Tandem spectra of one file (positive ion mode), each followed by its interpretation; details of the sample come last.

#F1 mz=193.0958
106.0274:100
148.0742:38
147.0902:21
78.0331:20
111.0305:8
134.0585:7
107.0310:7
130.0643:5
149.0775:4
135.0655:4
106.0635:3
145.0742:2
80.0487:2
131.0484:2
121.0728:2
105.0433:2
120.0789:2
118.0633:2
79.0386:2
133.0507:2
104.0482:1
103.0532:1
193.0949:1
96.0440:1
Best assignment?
C10H13N2O2+; most likely C10H12N2O2 as [M+H]+. No structure assigned. Confidence 0.99. Retention time: 0.6 min.
Assigned peaks: m/z 78.0331 C5H4N+; m/z 106.0274 C6H4NO+ loss of C4H9NO; m/z 134.0585 C8H8NO+ loss of C2H5NO; m/z 147.0902 C9H11N2+ loss of CH2O2; m/z 148.0742 C9H10NO+ loss of CH3NO; m/z 193.0949 C10H13N2O2+ (precursor)
Ranked candidates for C10H12N2O2 [M+H]+: 3-(4-Formylaminobutyryl)pyridine, O=CNCCCC(=O)c1cccnc1: 48%; none of these: 52%

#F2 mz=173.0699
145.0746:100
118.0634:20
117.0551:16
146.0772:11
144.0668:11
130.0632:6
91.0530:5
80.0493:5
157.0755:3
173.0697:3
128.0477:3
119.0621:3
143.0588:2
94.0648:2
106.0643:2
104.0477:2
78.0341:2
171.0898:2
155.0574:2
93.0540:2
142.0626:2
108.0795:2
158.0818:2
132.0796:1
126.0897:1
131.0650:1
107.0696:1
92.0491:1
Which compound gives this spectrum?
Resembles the [M+H]+ spectrum of Fuberidazole (c1coc(-c2nc3ccccc3[nH]2)c1, m/z 185.0709); the precursor differs by -C. Formula C10H8N2O, [M+H]+. Treat the relationship as a lead only. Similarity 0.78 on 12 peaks. Retention time: 0.7 min.
Assigned peaks: m/z 80.0493 C5H6N+ loss of C5H3NO; m/z 92.0491 C6H6N+ loss of C4H3NO; m/z 104.0477 C7H6N+ loss of C3H3NO; m/z 117.0551 C8H7N+•; m/z 118.0634 C8H8N+ loss of C2HNO; m/z 128.0477 C9H6N+ loss of CH3NO; m/z 143.0588 C9H7N2+ loss of CH2O; m/z 144.0668 C9H8N2+•; m/z 145.0746 C9H9N2+ loss of CO; m/z 173.0697 C10H9N2O+ (precursor)

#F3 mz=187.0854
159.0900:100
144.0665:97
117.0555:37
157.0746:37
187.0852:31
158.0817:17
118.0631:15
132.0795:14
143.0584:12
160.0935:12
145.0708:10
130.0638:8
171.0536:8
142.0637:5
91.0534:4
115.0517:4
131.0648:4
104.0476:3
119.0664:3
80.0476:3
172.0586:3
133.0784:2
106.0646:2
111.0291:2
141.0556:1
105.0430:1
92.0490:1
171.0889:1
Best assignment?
C11H11N2O+; most likely C11H10N2O as [M+H]+. No structure assigned. Confidence 0.99. Retention time: 0.8 min.
Assigned peaks: m/z 91.0534 C7H7+ loss of C4H4N2O; m/z 117.0555 C8H7N+•; m/z 118.0631 C8H8N+ loss of C3H3NO; m/z 142.0637 C10H8N+ loss of CH3NO; m/z 143.0584 C9H7N2+ loss of C2H4O; m/z 144.0665 C9H8N2+•; m/z 157.0746 C10H9N2+ loss of CH2O; m/z 158.0817 C10H10N2+•; m/z 171.0536 C10H7N2O+ loss of CH4; m/z 187.0852 C11H11N2O+ (precursor)
Ranked candidates for C11H10N2O [M+H]+: 1-methyl-5-pyridin-3-ylpyrrole-2-carbaldehyde, Cn1c(C=O)ccc1-c1cccnc1: 27%; none of these: 73%

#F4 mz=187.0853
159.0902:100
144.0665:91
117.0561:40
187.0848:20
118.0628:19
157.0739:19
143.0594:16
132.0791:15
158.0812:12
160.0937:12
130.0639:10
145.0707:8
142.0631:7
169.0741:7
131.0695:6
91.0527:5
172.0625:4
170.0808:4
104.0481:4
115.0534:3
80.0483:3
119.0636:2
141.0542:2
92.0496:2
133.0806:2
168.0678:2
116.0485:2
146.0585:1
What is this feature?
C11H11N2O+; most likely C11H10N2O as [M+H]+. No structure assigned. Confidence 0.99. Retention time: 1.2 min.
Assigned peaks: m/z 91.0527 C7H7+ loss of C4H4N2O; m/z 104.0481 C7H6N+ loss of C4H5NO; m/z 117.0561 C8H7N+•; m/z 118.0628 C8H8N+ loss of C3H3NO; m/z 142.0631 C10H8N+ loss of CH3NO; m/z 143.0594 C9H7N2+ loss of C2H4O; m/z 144.0665 C9H8N2+•; m/z 157.0739 C10H9N2+ loss of CH2O; m/z 158.0812 C10H10N2+•; m/z 169.0741 C11H9N2+ loss of H2O; m/z 187.0848 C11H11N2O+ (precursor)
Ranked candidates for C11H10N2O [M+H]+: 1-methyl-5-pyridin-3-ylpyrrole-2-carbaldehyde, Cn1c(C=O)ccc1-c1cccnc1: 27%; none of these: 73%

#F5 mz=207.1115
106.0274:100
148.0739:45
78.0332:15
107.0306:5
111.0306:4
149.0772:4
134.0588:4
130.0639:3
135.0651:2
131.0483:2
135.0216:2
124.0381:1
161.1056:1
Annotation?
C11H15N2O2+; most likely C11H14N2O2 as [M+H]+. No structure assigned. Likely class: Organooxygen compounds. Confidence 0.92. Retention time: 1.3 min.
Assigned peaks: m/z 78.0332 C5H4N+; m/z 106.0274 C6H4NO+; m/z 148.0739 C9H10NO+ loss of C2H5NO
Ranked candidates for C11H14N2O2 [M+H]+: N-methyl-N-(4-oxo-4-pyridin-3-ylbutyl)formamide, CN(C=O)CCCC(=O)c1cccnc1: 44%; none of these: 56%

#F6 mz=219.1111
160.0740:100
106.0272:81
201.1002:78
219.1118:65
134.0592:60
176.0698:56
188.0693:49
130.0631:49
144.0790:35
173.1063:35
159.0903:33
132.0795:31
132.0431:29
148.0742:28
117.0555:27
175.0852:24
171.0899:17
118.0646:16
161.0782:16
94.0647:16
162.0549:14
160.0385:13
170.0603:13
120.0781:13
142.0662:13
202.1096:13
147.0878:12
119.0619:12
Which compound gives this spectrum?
Tentative composition C12H15N2O2+. Confidence 0.80. Retention time: 1.3 min.
Assigned peaks: m/z 94.0647 C6H8N+; m/z 106.0272 C6H4NO+; m/z 117.0555 C8H7N+•; m/z 118.0646 C8H8N+; m/z 132.0431 C8H6NO+ loss of C4H9NO; m/z 134.0592 C8H8NO+ loss of C4H7NO; m/z 144.0790 C10H10N+ loss of C2H5NO2; m/z 148.0742 C9H10NO+ loss of C3H5NO; m/z 160.0740 C10H10NO+ loss of C2H5NO; m/z 173.1063 C11H13N2+ loss of CH2O2; m/z 175.0852 C10H11N2O+ loss of C2H4O; m/z 188.0693 C11H10NO2+ loss of CH5N; m/z 201.1002 C12H13N2O+ loss of H2O; m/z 219.1118 C12H15N2O2+ (precursor)

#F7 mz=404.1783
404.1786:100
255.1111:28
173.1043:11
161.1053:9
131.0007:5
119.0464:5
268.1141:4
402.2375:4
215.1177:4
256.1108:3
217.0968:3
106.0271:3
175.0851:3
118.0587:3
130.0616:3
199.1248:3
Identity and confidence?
No annotation. Retention time: 1.5 min.

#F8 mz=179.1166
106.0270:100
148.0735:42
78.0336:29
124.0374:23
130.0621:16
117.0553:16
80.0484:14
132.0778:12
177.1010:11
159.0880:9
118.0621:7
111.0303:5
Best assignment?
Ion formula C10H15N2O+; adduct and structure open. Confidence 1.00. Retention time: 2.0 min.
Assigned peaks: m/z 78.0336 C5H4N+; m/z 80.0484 C5H6N+ loss of C5H9NO; m/z 106.0270 C6H4NO+ loss of C4H11N; m/z 117.0553 C8H7N+•; m/z 148.0735 C9H10NO+ loss of CH5N

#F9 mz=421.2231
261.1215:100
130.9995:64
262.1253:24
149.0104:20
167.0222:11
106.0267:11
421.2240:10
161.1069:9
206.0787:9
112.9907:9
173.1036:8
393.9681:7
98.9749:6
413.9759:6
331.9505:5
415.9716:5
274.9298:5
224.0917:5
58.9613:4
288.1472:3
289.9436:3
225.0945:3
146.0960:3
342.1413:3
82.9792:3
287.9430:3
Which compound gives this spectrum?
No confident match or formula. Retention time: 2.1 min.

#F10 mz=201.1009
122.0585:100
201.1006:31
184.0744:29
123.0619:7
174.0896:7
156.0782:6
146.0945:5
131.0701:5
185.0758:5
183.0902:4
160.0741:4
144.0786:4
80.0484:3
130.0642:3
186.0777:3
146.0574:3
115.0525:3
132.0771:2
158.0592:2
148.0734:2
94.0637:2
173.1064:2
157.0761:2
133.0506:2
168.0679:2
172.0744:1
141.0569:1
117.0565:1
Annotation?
Tentative composition C12H13N2O+. Confidence 0.72. Retention time: 2.8 min.
Assigned peaks: m/z 122.0585 C7H8NO+ loss of C5H5N; m/z 146.0945 C10H12N+ loss of C2HNO; m/z 156.0782 C11H10N+ loss of CH3NO; m/z 174.0896 C11H12NO+ loss of HCN; m/z 184.0744 C12H10NO+ loss of NH3; m/z 201.1006 C12H13N2O+ (precursor)

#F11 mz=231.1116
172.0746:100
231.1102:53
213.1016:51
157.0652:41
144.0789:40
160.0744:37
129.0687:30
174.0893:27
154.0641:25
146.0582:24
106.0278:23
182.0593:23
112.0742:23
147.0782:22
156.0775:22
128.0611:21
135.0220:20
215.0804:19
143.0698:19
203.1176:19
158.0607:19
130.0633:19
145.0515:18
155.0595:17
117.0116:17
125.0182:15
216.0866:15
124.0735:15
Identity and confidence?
Ion formula C13H15N2O2+; adduct and structure open. Confidence 0.91. Retention time: 2.9 min.
Assigned peaks: m/z 106.0278 C6H4NO+; m/z 112.0742 C6H10NO+; m/z 124.0735 C7H10NO+; m/z 128.0611 C10H8+•; m/z 129.0687 C10H9+; m/z 144.0789 C10H10N+ loss of C3H5NO2; m/z 145.0515 C9H7NO+•; m/z 146.0582 C9H8NO+ loss of C4H7NO; m/z 147.0782 C10H11O+ loss of C3H4N2O; m/z 154.0641 C11H8N+ loss of C2H7NO2; m/z 155.0595 C10H7N2+ loss of C3H8O2; m/z 160.0744 C10H10NO+ loss of C3H5NO; m/z 172.0746 C11H10NO+ loss of C2H5NO; m/z 174.0893 C11H12NO+ loss of C2H3NO; m/z 216.0866 C12H12N2O2+•; m/z 231.1102 C13H15N2O2+ (precursor)

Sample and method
Species: Mus musculus
Instrument: maXis
Study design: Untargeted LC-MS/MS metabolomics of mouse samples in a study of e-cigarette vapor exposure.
Sample: method: C18 reversed-phase UHPLC, positive mode, maXis Impact; extract: methanol
Project: SEED - - E-cig
Tags: E-cig vapor, mouse, untargeted, metabolome
